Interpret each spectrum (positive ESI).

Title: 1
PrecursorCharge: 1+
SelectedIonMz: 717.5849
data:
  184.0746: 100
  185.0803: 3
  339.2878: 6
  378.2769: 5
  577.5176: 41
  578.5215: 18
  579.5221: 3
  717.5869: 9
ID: SM 35:1;O2, C40H81N2O6P, [M+H]+; sphingomyelin by its class-specific fragments. Retention time: 7.6 min.
Assigned peaks: m/z 717.5869 C40H82N2O6P+ precursor; m/z 378.2769 C19H41NO4P+

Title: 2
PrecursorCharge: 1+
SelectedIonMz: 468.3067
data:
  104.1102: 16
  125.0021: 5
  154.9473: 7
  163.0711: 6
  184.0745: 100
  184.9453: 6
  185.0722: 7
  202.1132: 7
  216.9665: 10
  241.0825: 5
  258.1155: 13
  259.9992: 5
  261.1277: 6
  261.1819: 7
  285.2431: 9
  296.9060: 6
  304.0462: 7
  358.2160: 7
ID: The ion is C22H47NO7P+. Class: Glycerophospholipids. (p = 0.99). Retention time: 6.1 min.
Assigned peaks: m/z 285.2431 C17H33O3+

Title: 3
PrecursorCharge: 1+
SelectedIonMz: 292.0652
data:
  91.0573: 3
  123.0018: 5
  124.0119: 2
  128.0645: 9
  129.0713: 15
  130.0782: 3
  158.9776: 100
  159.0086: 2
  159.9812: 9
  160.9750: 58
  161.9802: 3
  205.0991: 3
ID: The ion is C16H16Cl2N+. Class: Tetralins. (p = 1.00). Retention time: 4.9 min.
Assigned peaks: m/z 158.9776 C7H5Cl2+; m/z 129.0713 C10H9+

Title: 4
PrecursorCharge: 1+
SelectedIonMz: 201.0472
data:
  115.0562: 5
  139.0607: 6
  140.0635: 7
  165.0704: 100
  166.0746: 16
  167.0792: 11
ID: The ion is C13H10Cl+. (p = 0.99). Retention time: 4.9 min.
Assigned peaks: m/z 165.0704 C13H9+ loss of HCl; m/z 115.0562 C9H7+ loss of C4H3Cl
Candidates for C13H11ClO [M+H-H2O]+, with the chance of each: 4-Chlorobenzhydrol, OC(c1ccccc1)c1ccc(Cl)cc1 (0.41); (2-chlorophenyl)(phenyl)methanol, OC(c1ccccc1)c1ccccc1Cl (0.22); something else (0.37)

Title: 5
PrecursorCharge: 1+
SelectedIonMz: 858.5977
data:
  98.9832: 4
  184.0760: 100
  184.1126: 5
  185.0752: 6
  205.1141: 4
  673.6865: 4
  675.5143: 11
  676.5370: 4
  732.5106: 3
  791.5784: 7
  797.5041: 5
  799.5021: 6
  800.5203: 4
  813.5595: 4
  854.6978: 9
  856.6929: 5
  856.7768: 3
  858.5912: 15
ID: [M+H]+ of PC 42:8, C50H84NO8P (rule-based lipid annotation). Retention time: 12.2 min.
Assigned peaks: m/z 184.1126 C13H14N+

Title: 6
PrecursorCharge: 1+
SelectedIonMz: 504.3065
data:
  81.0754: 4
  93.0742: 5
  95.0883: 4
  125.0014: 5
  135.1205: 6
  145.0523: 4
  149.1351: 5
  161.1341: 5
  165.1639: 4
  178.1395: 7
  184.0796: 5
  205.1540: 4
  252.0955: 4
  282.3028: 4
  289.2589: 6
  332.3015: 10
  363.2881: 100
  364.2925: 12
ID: Level 3: LPE 20:3 | C25H46NO7P | [M+H]+. The chain is known only by its carbons and double bonds. Retention time: 6.6 min.
Assigned peaks: m/z 363.2881 C23H39O3+; m/z 165.1639 C12H21+; m/z 161.1341 C12H17+

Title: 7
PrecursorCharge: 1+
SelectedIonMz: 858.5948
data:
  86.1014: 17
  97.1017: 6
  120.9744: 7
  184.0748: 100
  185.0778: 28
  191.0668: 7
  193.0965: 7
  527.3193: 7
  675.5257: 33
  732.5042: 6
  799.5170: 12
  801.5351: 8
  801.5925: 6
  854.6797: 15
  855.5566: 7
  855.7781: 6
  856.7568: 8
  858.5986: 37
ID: Level 3: PC 42:8 | C50H84NO8P | [M+H]+. Retention time: 12.8 min.
Assigned peaks: m/z 858.5986 C50H85NO8P+ precursor; m/z 732.5042 C42H71NO7P+; m/z 97.1017 C7H13+

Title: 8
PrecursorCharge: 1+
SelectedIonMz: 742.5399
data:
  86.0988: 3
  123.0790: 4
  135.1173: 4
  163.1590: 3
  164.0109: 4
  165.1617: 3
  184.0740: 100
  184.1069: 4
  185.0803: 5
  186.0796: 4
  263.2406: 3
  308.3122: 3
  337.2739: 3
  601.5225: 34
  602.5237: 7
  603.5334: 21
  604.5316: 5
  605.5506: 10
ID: The ion is C41H77NO8P+. Class: Glycerophospholipids. (p = 0.99). Retention time: 11.8 min.
Assigned peaks: m/z 604.5316 C38H70NO4+; m/z 601.5225 C39H69O4+; m/z 164.0109 C4H7NO4P+; m/z 135.1173 C10H15+

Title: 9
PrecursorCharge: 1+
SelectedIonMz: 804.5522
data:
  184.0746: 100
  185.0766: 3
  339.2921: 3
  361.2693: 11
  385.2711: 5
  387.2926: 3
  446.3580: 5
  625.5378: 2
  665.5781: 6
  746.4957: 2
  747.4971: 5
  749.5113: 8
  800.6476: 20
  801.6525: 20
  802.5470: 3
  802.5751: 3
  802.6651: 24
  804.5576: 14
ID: [M+H]+ of PC 38:7, C46H78NO8P (rule-based lipid annotation). Sum composition; the individual chains are not resolved. Retention time: 10.3 min.
Assigned peaks: m/z 804.5576 C46H79NO8P+ precursor; m/z 749.5113 C43H74O8P+ loss of C3H5N; m/z 747.4971 C43H72O8P+ loss of C3H7N

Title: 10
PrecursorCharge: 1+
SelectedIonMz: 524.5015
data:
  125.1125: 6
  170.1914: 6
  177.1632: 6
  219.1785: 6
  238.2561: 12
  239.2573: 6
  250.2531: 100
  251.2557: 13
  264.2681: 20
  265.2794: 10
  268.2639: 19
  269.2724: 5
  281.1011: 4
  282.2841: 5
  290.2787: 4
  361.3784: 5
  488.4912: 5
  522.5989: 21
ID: Ion C33H66NO3+, likely [M+H]+ of C33H65NO3; structure open. Class: Sphingolipids. (p = 0.96). Retention time: 11.9 min.
Assigned peaks: m/z 268.2639 C17H34NO+; m/z 264.2681 C18H34N+; m/z 250.2531 C17H32N+; m/z 238.2561 C16H32N+; m/z 177.1632 C13H21+; m/z 170.1914 C11H24N+

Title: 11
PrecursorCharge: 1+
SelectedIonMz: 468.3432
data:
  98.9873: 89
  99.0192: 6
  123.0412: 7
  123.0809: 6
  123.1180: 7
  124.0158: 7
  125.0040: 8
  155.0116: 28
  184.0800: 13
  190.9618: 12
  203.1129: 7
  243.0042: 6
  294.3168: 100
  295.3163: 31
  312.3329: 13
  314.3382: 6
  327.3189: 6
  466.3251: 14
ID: The ion is C23H51NO6P+. (p = 0.92). Retention time: 7.5 min.
Assigned peaks: m/z 294.3168 C20H40N+; m/z 155.0116 C3H8O5P+; m/z 124.0158 C2H7NO3P+; m/z 123.1180 C9H15+; m/z 123.0809 C8H11O+

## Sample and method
Sample origin: Homo sapiens
Acquired on: maXis
Material: sputum
Extract: ethyl acetate and methanol
Method: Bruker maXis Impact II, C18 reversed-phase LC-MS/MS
Clinical group: cystic fibrosis
Study: Longitudinal CF Sputum Samples
Tags: Cystic Fibrosis
